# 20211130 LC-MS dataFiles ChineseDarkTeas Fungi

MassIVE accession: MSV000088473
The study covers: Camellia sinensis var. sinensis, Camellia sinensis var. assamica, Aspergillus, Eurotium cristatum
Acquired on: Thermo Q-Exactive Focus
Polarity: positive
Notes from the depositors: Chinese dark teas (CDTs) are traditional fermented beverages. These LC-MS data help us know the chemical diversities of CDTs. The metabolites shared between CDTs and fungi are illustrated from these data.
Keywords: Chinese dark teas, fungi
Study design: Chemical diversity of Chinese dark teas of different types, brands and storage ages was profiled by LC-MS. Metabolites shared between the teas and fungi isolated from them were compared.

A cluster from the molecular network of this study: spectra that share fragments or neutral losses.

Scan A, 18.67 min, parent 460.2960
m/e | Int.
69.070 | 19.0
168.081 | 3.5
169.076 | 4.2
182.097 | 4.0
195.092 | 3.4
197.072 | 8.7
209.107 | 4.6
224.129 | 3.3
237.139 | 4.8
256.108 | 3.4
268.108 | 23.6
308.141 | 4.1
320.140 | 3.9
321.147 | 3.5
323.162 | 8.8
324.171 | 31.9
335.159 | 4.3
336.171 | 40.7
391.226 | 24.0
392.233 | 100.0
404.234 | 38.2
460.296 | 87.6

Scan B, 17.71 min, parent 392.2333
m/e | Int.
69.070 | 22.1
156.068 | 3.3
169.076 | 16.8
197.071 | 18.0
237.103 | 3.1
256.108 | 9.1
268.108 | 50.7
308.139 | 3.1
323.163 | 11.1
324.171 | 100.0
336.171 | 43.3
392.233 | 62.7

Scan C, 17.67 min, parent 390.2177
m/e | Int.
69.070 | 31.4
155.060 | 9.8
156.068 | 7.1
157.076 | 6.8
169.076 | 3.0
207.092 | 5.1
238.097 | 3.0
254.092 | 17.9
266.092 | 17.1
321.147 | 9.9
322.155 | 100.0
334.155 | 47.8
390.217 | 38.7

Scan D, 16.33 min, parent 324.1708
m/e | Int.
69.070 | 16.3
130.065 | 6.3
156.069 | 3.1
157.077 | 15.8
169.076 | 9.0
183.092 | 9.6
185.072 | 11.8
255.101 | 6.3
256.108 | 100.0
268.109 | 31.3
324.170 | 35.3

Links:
C - D: 66.047 (+C5H6)
B - D: 68.062 (+C5H8)
A - C: 70.078 (+C5H10)

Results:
D: neoechinulin A, C19H21N3O2, [M+H]+, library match (level 2). SMILES C=CC(C)(C)c1[nH]c2ccccc2c1C=C1NC(=O)C(C)NC1=O The spectrum does not separate it from C=CC(C)(C)c1[nH]c2ccccc2c1Cc1[nH]c(=O)c(C)nc1O. Compound class: Organic acids and derivatives / Carboxylic acids and derivatives.
C: C24H28N3O2+; most likely C24H27N3O2 as [M+H]+. No structure assigned.
B: C24H30N3O2+; most likely C24H29N3O2 as [M+H]+. No structure assigned.
A: C29H38N3O2+; most likely C29H37N3O2 as [M+H]+. No structure assigned.
